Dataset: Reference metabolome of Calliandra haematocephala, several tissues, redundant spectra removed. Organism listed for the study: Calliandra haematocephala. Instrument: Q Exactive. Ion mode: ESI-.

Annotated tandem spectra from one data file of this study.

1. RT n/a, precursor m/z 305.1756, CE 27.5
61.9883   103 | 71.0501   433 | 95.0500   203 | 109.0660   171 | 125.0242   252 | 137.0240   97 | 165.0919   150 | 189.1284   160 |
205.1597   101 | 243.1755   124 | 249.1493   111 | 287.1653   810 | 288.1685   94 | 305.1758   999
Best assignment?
The ion is C18H25O4-. Confidence 1.00.
Peak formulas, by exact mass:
- m/z 71.0501 C4H7O-
- m/z 95.0500 C6H7O-
- m/z 109.0660 C7H9O- (loss of C11H16O3)
- m/z 125.0242 C6H5O3- (loss of C12H20O)
- m/z 137.0240 C7H5O3- (loss of C11H20O)
- m/z 165.0919 C10H13O2- (loss of C8H12O2)
- m/z 189.1284 C13H17O- (loss of C5H8O3)
- m/z 205.1597 C14H21O- (loss of C4H4O3)
- m/z 243.1755 C17H23O- (loss of CH2O3)
- m/z 249.1493 C15H21O3- (loss of C3H4O)
- m/z 287.1653 C18H23O3- (loss of H2O)
- m/z 305.1758 C18H25O4- (precursor)

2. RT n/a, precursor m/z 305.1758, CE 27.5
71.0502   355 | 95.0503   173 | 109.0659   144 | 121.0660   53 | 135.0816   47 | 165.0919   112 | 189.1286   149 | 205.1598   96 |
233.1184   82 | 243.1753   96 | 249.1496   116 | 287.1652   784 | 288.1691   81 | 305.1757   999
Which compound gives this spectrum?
Ion C18H25O4-, likely [M-H]- of C18H26O4; structure open. Confidence 0.99.
Candidates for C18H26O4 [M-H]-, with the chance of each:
- CCC(O)C=CC1C(=O)C=CC1CC=CCCCCC(=O)O: 0.09
- CCC(=O)C=CC1=C(CCCCCCCC(=O)O)C(=O)CC1 (in silico): 0.05
- none of these: 0.86
Peak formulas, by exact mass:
- m/z 71.0502 C4H7O-
- m/z 95.0503 C6H7O-
- m/z 109.0659 C7H9O- (loss of C11H16O3)
- m/z 121.0660 C8H9O- (loss of C10H16O3)
- m/z 135.0816 C9H11O- (loss of C9H14O3)
- m/z 165.0919 C10H13O2- (loss of C8H12O2)
- m/z 189.1286 C13H17O- (loss of C5H8O3)
- m/z 205.1598 C14H21O- (loss of C4H4O3)
- m/z 233.1184 C14H17O3- (loss of C4H8O)
- m/z 243.1753 C17H23O- (loss of CH2O3)
- m/z 249.1496 C15H21O3- (loss of C3H4O)
- m/z 287.1652 C18H23O3- (loss of H2O)
- m/z 305.1757 C18H25O4- (precursor)

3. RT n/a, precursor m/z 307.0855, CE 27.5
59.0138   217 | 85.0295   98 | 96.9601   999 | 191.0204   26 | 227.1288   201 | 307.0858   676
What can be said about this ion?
The ion is C12H19O7S-. Confidence 0.98.
Peak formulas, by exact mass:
- m/z 59.0138 C2H3O2-
- m/z 85.0295 C4H5O2-
- m/z 96.9601 HO4S-
- m/z 227.1288 C12H19O4- (loss of SO3)
- m/z 307.0858 C12H19O7S- (precursor)

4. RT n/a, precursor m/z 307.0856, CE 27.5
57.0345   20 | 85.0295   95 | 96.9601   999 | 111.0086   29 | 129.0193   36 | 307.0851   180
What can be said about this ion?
Best ion formula, uncertain: C12H19O7S-. Confidence 0.51.
Peak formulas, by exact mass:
- m/z 85.0295 C4H5O2-
- m/z 96.9601 HO4S-
- m/z 307.0851 C12H19O7S- (precursor)

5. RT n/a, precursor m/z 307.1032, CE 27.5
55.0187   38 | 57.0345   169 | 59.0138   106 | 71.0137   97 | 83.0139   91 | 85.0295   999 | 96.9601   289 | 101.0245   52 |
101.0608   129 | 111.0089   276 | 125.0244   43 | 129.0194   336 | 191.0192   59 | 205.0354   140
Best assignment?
The ion is C12H19O9-. Confidence 0.99.
Peak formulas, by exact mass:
- m/z 57.0345 C3H5O-
- m/z 59.0138 C2H3O2-
- m/z 71.0137 C3H3O2-
- m/z 83.0139 C4H3O2-
- m/z 85.0295 C4H5O2-
- m/z 101.0245 C4H5O3-
- m/z 101.0608 C5H9O2-
- m/z 111.0089 C5H3O3- (loss of C7H16O6)
- m/z 125.0244 C6H5O3- (loss of C6H14O6)
- m/z 129.0194 C5H5O4- (loss of C7H14O5)
- m/z 191.0192 C6H7O7- (loss of C6H12O2)
- m/z 205.0354 C7H9O7- (loss of C5H10O2)

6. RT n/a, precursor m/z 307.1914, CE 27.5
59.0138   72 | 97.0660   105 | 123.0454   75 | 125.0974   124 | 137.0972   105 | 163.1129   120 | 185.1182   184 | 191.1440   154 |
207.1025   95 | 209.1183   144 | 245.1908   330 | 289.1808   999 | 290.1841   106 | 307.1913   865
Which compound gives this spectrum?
The ion is C18H27O4-. Confidence 1.00.
Peak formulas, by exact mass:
- m/z 59.0138 C2H3O2-
- m/z 97.0660 C6H9O-
- m/z 123.0454 C7H7O2- (loss of C11H20O2)
- m/z 125.0974 C8H13O- (loss of C10H14O3)
- m/z 137.0972 C9H13O- (loss of C9H14O3)
- m/z 163.1129 C11H15O- (loss of C7H12O3)
- m/z 185.1182 C10H17O3- (loss of C8H10O)
- m/z 191.1440 C13H19O- (loss of C5H8O3)
- m/z 207.1025 C12H15O3- (loss of C6H12O)
- m/z 209.1183 C12H17O3- (loss of C6H10O)
- m/z 245.1908 C17H25O- (loss of CH2O3)
- m/z 289.1808 C18H25O3- (loss of H2O)
- m/z 307.1913 C18H27O4- (precursor)

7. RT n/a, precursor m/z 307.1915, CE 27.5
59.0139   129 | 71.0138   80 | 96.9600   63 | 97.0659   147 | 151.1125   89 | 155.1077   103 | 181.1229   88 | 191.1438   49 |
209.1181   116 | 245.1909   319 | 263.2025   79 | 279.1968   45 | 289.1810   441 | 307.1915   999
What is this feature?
The ion is C18H27O4-. Confidence 1.00.
Peak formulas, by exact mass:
- m/z 59.0139 C2H3O2-
- m/z 71.0138 C3H3O2-
- m/z 97.0659 C6H9O-
- m/z 151.1125 C10H15O- (loss of C8H12O3)
- m/z 155.1077 C9H15O2- (loss of C9H12O2)
- m/z 181.1229 C11H17O2- (loss of C7H10O2)
- m/z 191.1438 C13H19O- (loss of C5H8O3)
- m/z 209.1181 C12H17O3- (loss of C6H10O)
- m/z 245.1909 C17H25O- (loss of CH2O3)
- m/z 263.2025 C17H27O2- (loss of CO2)
- m/z 279.1968 C17H27O3- (loss of CO)
- m/z 289.1810 C18H25O3- (loss of H2O)
- m/z 307.1915 C18H27O4- (precursor)

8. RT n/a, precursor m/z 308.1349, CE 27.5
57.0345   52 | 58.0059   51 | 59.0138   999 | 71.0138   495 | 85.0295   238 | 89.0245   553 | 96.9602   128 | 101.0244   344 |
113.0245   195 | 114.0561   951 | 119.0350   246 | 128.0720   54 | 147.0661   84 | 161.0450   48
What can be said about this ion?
Best ion formula, uncertain: C12H22NO8-. Confidence 0.87.
Peak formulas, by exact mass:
- m/z 57.0345 C3H5O-
- m/z 59.0138 C2H3O2-
- m/z 71.0138 C3H3O2-
- m/z 85.0295 C4H5O2-
- m/z 89.0245 C3H5O3-
- m/z 101.0244 C4H5O3-
- m/z 113.0245 C5H5O3- (loss of C7H17NO5)
- m/z 114.0561 C5H8NO2- (loss of C7H14O6)
- m/z 119.0350 C4H7O4- (loss of C8H15NO4)
- m/z 128.0720 C6H10NO2- (loss of C6H12O6)
- m/z 147.0661 C6H11O4- (loss of C6H11NO4)
- m/z 161.0450 C6H9O5- (loss of C6H13NO3)
